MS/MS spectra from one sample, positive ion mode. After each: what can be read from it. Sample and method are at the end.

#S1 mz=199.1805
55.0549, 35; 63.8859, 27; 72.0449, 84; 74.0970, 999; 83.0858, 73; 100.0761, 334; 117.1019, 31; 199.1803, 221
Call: Ion C11H23N2O+, likely [M+H]+ of C11H22N2O; structure open. Confidence 0.96. Eluted at 0.3 min.
Ranked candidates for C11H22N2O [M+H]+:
  3-cyclohexyl-1,1-diethylurea, CCN(CC)C(=O)NC1CCCCC1: 0.20
  other: 0.80
Peak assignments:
  72.0449 = C3H6NO+
  74.0970 = C4H12N+
  83.0858 = C6H11+
  100.0761 = C5H10NO+ (loss of C6H13N)
  199.1803 = C11H23N2O+ precursor

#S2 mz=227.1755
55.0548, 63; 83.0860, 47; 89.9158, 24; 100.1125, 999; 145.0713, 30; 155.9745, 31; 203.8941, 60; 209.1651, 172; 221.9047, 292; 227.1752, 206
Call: Ion formula C12H23N2O2+; adduct and structure open. Confidence 0.99. Eluted at 0.3 min.
Ranked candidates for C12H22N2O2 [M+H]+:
  1,8-diazacyclotetradecane-2,7-dione, O=C1CCCCC(=O)NCCCCCCN1: 0.40
  other: 0.60
Peak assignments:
  55.0548 = C4H7+
  83.0860 = C6H11+
  100.1125 = C6H14N+
  209.1651 = C12H21N2O+ (loss of H2O)
  227.1752 = C12H23N2O2+ precursor

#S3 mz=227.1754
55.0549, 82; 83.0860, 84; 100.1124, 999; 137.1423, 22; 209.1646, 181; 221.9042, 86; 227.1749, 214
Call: Ion formula C12H23N2O2+; adduct and structure open. Confidence 0.99. Eluted at 0.4 min.
Ranked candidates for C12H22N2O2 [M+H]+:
  1,8-diazacyclotetradecane-2,7-dione, O=C1CCCCC(=O)NCCCCCCN1: 0.40
  other: 0.60
Peak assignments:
  55.0549 = C4H7+
  83.0860 = C6H11+
  100.1124 = C6H14N+
  209.1646 = C12H21N2O+ (loss of H2O)
  227.1749 = C12H23N2O2+ precursor

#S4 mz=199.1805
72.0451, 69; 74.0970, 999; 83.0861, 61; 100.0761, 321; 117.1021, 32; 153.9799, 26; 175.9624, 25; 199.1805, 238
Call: Ion C11H23N2O+, likely [M+H]+ of C11H22N2O; structure open. Confidence 0.96. Eluted at 0.5 min.
Ranked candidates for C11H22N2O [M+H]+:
  3-cyclohexyl-1,1-diethylurea, CCN(CC)C(=O)NC1CCCCC1: 0.20
  other: 0.80
Peak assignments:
  72.0451 = C3H6NO+
  74.0970 = C4H12N+
  83.0861 = C6H11+
  100.0761 = C5H10NO+ (loss of C6H13N)
  199.1805 = C11H23N2O+ precursor

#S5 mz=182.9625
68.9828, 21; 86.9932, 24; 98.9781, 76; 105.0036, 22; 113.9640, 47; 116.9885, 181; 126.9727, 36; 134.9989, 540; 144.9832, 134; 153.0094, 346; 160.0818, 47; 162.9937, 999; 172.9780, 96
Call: Not annotated. Eluted at 0.5 min.

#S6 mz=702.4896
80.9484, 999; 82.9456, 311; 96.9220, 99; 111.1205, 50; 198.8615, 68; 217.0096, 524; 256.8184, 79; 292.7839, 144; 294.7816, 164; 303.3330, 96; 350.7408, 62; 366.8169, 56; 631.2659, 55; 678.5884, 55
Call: No annotation. Eluted at 0.7 min.

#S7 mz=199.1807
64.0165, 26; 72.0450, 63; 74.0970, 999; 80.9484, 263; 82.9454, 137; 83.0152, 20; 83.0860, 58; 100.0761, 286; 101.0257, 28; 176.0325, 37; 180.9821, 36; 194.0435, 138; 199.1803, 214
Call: Ion C11H23N2O+, likely [M+H]+ of C11H22N2O; structure open. Confidence 0.94. Eluted at 0.8 min.
Ranked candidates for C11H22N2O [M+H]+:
  3-cyclohexyl-1,1-diethylurea, CCN(CC)C(=O)NC1CCCCC1: 0.16
  other: 0.84
Peak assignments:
  72.0450 = C3H6NO+
  74.0970 = C4H12N+
  83.0860 = C6H11+
  100.0761 = C5H10NO+ (loss of C6H13N)
  199.1803 = C11H23N2O+ precursor

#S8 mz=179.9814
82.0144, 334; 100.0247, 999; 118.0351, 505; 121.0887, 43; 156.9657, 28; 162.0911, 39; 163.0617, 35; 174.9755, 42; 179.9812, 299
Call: Unknown. Eluted at 0.8 min.

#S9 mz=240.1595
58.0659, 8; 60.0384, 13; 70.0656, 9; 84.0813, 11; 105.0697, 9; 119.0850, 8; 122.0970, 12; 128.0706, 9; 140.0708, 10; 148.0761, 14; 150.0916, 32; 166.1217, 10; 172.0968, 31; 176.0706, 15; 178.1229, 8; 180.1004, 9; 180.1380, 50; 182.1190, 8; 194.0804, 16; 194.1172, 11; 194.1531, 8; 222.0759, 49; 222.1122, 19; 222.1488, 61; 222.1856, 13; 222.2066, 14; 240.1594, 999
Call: Ion formula C13H22NO3+; adduct and structure open. Confidence 0.95. Eluted at 0.9 min.
Peak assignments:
  58.0659 = C3H8N+
  70.0656 = C4H8N+
  84.0813 = C5H10N+
  105.0697 = C8H9+
  119.0850 = C9H11+
  122.0970 = C8H12N+
  128.0706 = C6H10NO2+
  140.0708 = C7H10NO2+
  150.0916 = C9H12NO+ (loss of C4H10O2)
  172.0968 = C8H14NO3+ (loss of C5H8)
  178.1229 = C11H16NO+ (loss of C2H6O2)
  180.1380 = C11H18NO+ (loss of C2H4O2)
  182.1190 = C10H16NO2+ (loss of C3H6O)
  194.1172 = C11H16NO2+ (loss of C2H6O)
  222.1488 = C13H20NO2+ (loss of H2O)
  240.1594 = C13H22NO3+ precursor

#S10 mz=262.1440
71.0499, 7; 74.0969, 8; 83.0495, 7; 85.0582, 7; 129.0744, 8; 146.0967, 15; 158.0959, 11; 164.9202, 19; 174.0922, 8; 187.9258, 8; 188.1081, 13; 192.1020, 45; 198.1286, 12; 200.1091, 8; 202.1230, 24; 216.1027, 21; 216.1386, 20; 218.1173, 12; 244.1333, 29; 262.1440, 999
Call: Ion formula C15H20NO3+; adduct and structure open. Confidence 1.00. Eluted at 1.0 min.
Peak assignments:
  71.0499 = C4H7O+
  74.0969 = C4H12N+
  83.0495 = C5H7O+
  146.0967 = C10H12N+
  174.0922 = C11H12NO+ (loss of C4H8O2)
  188.1081 = C12H14NO+ (loss of C3H6O2)
  192.1020 = C11H14NO2+ (loss of C4H6O)
  198.1286 = C14H16N+ (loss of CH2O2 + H2O)
  202.1230 = C13H16NO+ (loss of C2H4O2)
  216.1027 = C13H14NO2+ (loss of C2H6O)
  216.1386 = C14H18NO+ (loss of CH2O2)
  218.1173 = C13H16NO2+ (loss of C2H4O)
  244.1333 = C15H18NO2+ (loss of H2O)
  262.1440 = C15H20NO3+ precursor

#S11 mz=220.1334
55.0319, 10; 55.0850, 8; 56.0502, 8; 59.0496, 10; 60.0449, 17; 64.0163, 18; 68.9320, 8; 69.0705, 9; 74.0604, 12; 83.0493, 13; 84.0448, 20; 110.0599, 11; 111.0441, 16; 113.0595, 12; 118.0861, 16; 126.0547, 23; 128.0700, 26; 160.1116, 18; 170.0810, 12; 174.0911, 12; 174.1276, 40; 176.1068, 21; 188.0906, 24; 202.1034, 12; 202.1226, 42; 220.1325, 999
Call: Ion formula C13H18NO2+; adduct and structure open. Confidence 0.97. Eluted at 1.0 min.
Peak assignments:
  56.0502 = C3H6N+
  59.0496 = C3H7O+
  60.0449 = C2H6NO+
  69.0705 = C5H9+
  74.0604 = C3H8NO+
  83.0493 = C5H7O+
  84.0448 = C4H6NO+
  110.0599 = C6H8NO+
  111.0441 = C6H7O2+
  113.0595 = C6H9O2+
  118.0861 = C5H12NO2+
  126.0547 = C6H8NO2+ (loss of C7H10)
  174.0911 = C11H12NO+ (loss of C2H6O)
  174.1276 = C12H16N+ (loss of CH2O2)
  176.1068 = C11H14NO+ (loss of C2H4O)
  202.1226 = C13H16NO+ (loss of H2O)
  220.1325 = C13H18NO2+ precursor

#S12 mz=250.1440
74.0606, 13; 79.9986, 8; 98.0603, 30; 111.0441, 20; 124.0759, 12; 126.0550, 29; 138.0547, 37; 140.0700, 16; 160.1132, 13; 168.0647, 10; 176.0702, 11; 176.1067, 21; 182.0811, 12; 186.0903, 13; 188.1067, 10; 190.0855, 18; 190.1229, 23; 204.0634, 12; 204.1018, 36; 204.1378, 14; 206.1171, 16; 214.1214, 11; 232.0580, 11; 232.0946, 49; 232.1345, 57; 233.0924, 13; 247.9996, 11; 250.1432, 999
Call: Ion formula C14H20NO3+; adduct and structure open. Confidence 0.95. Eluted at 1.0 min.
Peak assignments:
  74.0606 = C3H8NO+
  98.0603 = C5H8NO+
  111.0441 = C6H7O2+
  124.0759 = C7H10NO+
  126.0550 = C6H8NO2+
  138.0547 = C7H8NO2+
  160.1132 = C11H14N+ (loss of C3H6O3)
  176.0702 = C10H10NO2+ (loss of C4H10O)
  176.1067 = C11H14NO+ (loss of C3H6O2)
  182.0811 = C9H12NO3+ (loss of C5H8)
  188.1067 = C12H14NO+ (loss of C2H6O2)
  190.1229 = C12H16NO+ (loss of C2H4O2)
  204.1018 = C12H14NO2+ (loss of C2H6O)
  232.1345 = C14H18NO2+ (loss of H2O)
  250.1432 = C14H20NO3+ precursor

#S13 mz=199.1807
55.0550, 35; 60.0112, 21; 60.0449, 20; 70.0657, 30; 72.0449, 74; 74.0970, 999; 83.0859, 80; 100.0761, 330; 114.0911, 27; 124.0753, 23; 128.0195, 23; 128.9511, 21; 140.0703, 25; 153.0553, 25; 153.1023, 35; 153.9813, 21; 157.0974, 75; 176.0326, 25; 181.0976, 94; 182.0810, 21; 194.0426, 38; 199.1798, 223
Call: Ion C11H23N2O+, likely [M+H]+ of C11H22N2O; structure open. Confidence 0.93. Eluted at 1.0 min.
Ranked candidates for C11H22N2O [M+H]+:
  3-cyclohexyl-1,1-diethylurea, CCN(CC)C(=O)NC1CCCCC1: 0.20
  other: 0.80
Peak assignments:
  72.0449 = C3H6NO+
  74.0970 = C4H12N+
  83.0859 = C6H11+
  100.0761 = C5H10NO+ (loss of C6H13N)
  199.1798 = C11H23N2O+ precursor

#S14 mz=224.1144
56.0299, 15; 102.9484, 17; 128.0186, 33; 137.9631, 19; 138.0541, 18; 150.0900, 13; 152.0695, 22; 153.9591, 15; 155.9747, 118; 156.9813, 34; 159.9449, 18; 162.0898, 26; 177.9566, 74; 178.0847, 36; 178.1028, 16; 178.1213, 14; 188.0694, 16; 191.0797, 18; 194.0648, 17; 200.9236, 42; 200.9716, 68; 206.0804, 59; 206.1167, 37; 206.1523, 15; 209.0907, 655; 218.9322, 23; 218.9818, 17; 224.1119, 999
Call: Unassigned. Eluted at 1.1 min.

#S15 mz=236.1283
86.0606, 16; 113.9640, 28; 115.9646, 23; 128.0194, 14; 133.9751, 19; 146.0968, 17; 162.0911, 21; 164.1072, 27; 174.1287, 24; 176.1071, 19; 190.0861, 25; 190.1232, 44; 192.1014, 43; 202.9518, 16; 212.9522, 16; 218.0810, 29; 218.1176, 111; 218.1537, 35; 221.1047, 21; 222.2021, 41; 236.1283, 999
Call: Ion formula C13H18NO3+; adduct and structure open. Confidence 0.98. Eluted at 1.1 min.
Ranked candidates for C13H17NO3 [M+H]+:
  Virosine B, O=C1C=C2CC3C(O)CC2(O1)C1CCCCN31: 0.14
  2-ethyl-6-(1-hydroxyethyl)-4-methyl-1,4-benzoxazin-3-one, CCC1Oc2ccc(C(C)O)cc2N(C)C1=O: 0.06
  O=C1C=C2C(O)CC3CC2(O1)C1CCCCN31: 0.05
  other: 0.75
Peak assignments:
  86.0606 = C4H8NO+
  146.0968 = C10H12N+ (loss of C3H6O3)
  162.0911 = C10H12NO+ (loss of C3H6O2)
  164.1072 = C10H14NO+ (loss of C3H4O2)
  174.1287 = C12H16N+ (loss of CH2O3)
  176.1071 = C11H14NO+ (loss of C2H4O2)
  190.0861 = C11H12NO2+ (loss of C2H6O)
  190.1232 = C12H16NO+ (loss of CH2O2)
  218.1176 = C13H16NO2+ (loss of H2O)
  221.1047 = C12H15NO3+•
  236.1283 = C13H18NO3+ precursor

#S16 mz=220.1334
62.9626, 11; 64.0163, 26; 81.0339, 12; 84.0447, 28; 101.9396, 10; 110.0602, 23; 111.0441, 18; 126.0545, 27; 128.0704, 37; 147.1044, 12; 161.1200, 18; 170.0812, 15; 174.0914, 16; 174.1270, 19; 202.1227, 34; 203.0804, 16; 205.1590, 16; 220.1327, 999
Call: Ion formula C13H18NO2+; adduct and structure open. Confidence 0.96. Eluted at 1.1 min.
Ranked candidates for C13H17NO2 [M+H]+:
  alminoprofen, C=C(C)CNc1ccc(C(C)C(=O)O)cc1: 0.14
  other: 0.86
Peak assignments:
  81.0339 = C5H5O+
  84.0447 = C4H6NO+
  110.0602 = C6H8NO+
  111.0441 = C6H7O2+
  126.0545 = C6H8NO2+ (loss of C7H10)
  128.0704 = C6H10NO2+ (loss of C7H8)
  147.1044 = C10H13N+•
  161.1200 = C11H15N+•
  174.0914 = C11H12NO+ (loss of C2H6O)
  202.1227 = C13H16NO+ (loss of H2O)
  220.1327 = C13H18NO2+ precursor

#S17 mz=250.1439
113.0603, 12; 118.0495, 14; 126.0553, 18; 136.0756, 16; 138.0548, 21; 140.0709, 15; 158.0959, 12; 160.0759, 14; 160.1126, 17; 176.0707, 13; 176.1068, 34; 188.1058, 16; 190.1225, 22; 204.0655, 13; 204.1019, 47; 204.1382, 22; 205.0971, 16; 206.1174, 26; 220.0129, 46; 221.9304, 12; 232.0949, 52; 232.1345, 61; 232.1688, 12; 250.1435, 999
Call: Ion formula C14H20NO3+; adduct and structure open. Confidence 1.00. Eluted at 1.1 min.
Peak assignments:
  113.0603 = C6H9O2+
  118.0495 = C4H8NO3+
  126.0553 = C6H8NO2+
  136.0756 = C8H10NO+
  138.0548 = C7H8NO2+
  140.0709 = C7H10NO2+
  158.0959 = C11H12N+ (loss of C3H8O3)
  160.0759 = C10H10NO+ (loss of C4H10O2)
  160.1126 = C11H14N+ (loss of C3H6O3)
  176.0707 = C10H10NO2+ (loss of C4H10O)
  176.1068 = C11H14NO+ (loss of C3H6O2)
  190.1225 = C12H16NO+ (loss of C2H4O2)
  204.1019 = C12H14NO2+ (loss of C2H6O)
  204.1382 = C13H18NO+ (loss of CH2O2)
  206.1174 = C12H16NO2+ (loss of C2H4O)
  232.1345 = C14H18NO2+ (loss of H2O)
  250.1435 = C14H20NO3+ precursor

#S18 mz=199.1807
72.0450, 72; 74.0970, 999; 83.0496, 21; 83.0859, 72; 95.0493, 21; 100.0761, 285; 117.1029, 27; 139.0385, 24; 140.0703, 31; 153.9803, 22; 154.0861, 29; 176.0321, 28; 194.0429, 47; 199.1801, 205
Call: Ion C11H23N2O+, likely [M+H]+ of C11H22N2O; structure open. Likely class: Organic carbonic acids and derivatives. Confidence 0.94. Eluted at 1.1 min.
Ranked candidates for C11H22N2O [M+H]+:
  3-cyclohexyl-1,1-diethylurea, CCN(CC)C(=O)NC1CCCCC1: 0.20
  other: 0.80
Peak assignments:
  72.0450 = C3H6NO+
  74.0970 = C4H12N+
  83.0859 = C6H11+
  100.0761 = C5H10NO+ (loss of C6H13N)
  199.1801 = C11H23N2O+ precursor

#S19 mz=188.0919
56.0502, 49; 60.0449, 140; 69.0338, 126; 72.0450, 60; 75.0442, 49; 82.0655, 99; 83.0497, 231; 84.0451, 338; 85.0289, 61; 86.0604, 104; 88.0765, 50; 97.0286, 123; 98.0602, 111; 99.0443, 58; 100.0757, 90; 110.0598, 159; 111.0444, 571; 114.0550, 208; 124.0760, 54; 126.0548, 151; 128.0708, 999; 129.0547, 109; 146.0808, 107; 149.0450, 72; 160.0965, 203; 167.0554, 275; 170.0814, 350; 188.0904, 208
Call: Ion formula C8H14NO4+; adduct and structure open. Confidence 1.00. Eluted at 1.2 min.
Peak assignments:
  56.0502 = C3H6N+
  60.0449 = C2H6NO+
  69.0338 = C4H5O+
  72.0450 = C3H6NO+
  75.0442 = C3H7O2+
  82.0655 = C5H8N+
  83.0497 = C5H7O+
  84.0451 = C4H6NO+
  85.0289 = C4H5O2+
  86.0604 = C4H8NO+
  88.0765 = C4H10NO+
  97.0286 = C5H5O2+ (loss of C3H9NO2)
  98.0602 = C5H8NO+ (loss of C3H6O3)
  99.0443 = C5H7O2+ (loss of C3H7NO2)
  100.0757 = C5H10NO+ (loss of C3H4O3)
  110.0598 = C6H8NO+ (loss of C2H6O3)
  111.0444 = C6H7O2+ (loss of C2H7NO2)
  114.0550 = C5H8NO2+ (loss of C3H6O2)
  124.0760 = C7H10NO+ (loss of CH2O2 + H2O)
  126.0548 = C6H8NO2+ (loss of C2H6O2)
  128.0708 = C6H10NO2+ (loss of C2H4O2)
  129.0547 = C6H9O3+ (loss of C2H5NO)
  146.0808 = C6H12NO3+ (loss of C2H2O)
  160.0965 = C7H14NO3+ (loss of CO)
  170.0814 = C8H12NO3+ (loss of H2O)
  188.0904 = C8H14NO4+ precursor

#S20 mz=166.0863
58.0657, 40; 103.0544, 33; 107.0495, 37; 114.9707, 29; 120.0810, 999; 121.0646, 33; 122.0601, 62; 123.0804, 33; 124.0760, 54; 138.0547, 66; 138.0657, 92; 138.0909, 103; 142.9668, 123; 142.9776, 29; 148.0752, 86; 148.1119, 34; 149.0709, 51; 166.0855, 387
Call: Ion formula C9H12NO2+; adduct and structure open. Confidence 1.00. Eluted at 1.2 min.
Ranked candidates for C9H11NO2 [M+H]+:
  Phenylalanine, NC(Cc1ccccc1)C(=O)O: 0.30
  other: 0.70
Peak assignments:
  120.0810 = C8H10N+ (loss of CH2O2)
  122.0601 = C7H8NO+ (loss of C2H4O)
  124.0760 = C7H10NO+ (loss of C2H2O)
  138.0547 = C7H8NO2+ (loss of C2H4)
  138.0909 = C8H12NO+ (loss of CO)
  148.0752 = C9H10NO+ (loss of H2O)
  166.0855 = C9H12NO2+ precursor

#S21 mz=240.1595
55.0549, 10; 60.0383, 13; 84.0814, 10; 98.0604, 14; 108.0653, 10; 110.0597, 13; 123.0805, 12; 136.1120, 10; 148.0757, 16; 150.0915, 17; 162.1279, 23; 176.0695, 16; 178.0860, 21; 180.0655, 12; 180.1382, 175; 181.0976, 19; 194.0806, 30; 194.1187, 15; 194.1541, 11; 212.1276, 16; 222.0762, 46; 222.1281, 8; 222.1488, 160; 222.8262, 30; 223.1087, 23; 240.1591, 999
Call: Ion formula C13H22NO3+; adduct and structure open. Confidence 0.98. Eluted at 1.2 min.
Peak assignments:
  55.0549 = C4H7+
  84.0814 = C5H10N+
  98.0604 = C5H8NO+
  108.0653 = C3H10NO3+
  110.0597 = C6H8NO+
  123.0805 = C8H11O+
  136.1120 = C9H14N+
  150.0915 = C9H12NO+ (loss of C4H10O2)
  162.1279 = C11H16N+ (loss of C2H6O3)
  178.0860 = C10H12NO2+ (loss of C3H10O)
  180.1382 = C11H18NO+ (loss of C2H4O2)
  194.1187 = C11H16NO2+ (loss of C2H6O)
  194.1541 = C12H20NO+ (loss of CH2O2)
  222.1488 = C13H20NO2+ (loss of H2O)
  240.1591 = C13H22NO3+ precursor

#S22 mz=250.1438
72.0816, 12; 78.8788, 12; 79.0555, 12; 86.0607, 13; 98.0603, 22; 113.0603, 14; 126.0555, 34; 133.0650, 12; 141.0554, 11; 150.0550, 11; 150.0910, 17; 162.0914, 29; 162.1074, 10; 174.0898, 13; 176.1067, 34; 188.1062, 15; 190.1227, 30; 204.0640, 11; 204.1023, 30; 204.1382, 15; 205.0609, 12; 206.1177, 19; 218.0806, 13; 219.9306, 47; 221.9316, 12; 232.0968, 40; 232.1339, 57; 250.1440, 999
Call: Ion formula C14H20NO3+; adduct and structure open. Confidence 0.98. Eluted at 1.2 min.
Peak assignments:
  72.0816 = C4H10N+
  86.0607 = C4H8NO+
  98.0603 = C5H8NO+
  113.0603 = C6H9O2+
  126.0555 = C6H8NO2+
  133.0650 = C9H9O+
  141.0554 = C7H9O3+
  150.0550 = C8H8NO2+
  150.0910 = C9H12NO+
  162.0914 = C10H12NO+ (loss of C4H8O2)
  176.1067 = C11H14NO+ (loss of C3H6O2)
  190.1227 = C12H16NO+ (loss of C2H4O2)
  204.1023 = C12H14NO2+ (loss of C2H6O)
  204.1382 = C13H18NO+ (loss of CH2O2)
  206.1177 = C12H16NO2+ (loss of C2H4O)
  232.1339 = C14H18NO2+ (loss of H2O)
  250.1440 = C14H20NO3+ precursor

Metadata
Source given for the study: environmental samples
Mass spectrometer: Q Exactive
Sample: setting: shipboard incubation experiment; depth: 50m; material: seawater dissolved organic matter (PPL extract); method: LC-MS/MS positive mode, Q Exactive
Dataset: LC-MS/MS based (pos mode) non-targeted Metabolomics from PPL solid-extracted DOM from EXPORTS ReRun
Keywords: dom, EXPORTS, Marine Metabolomics
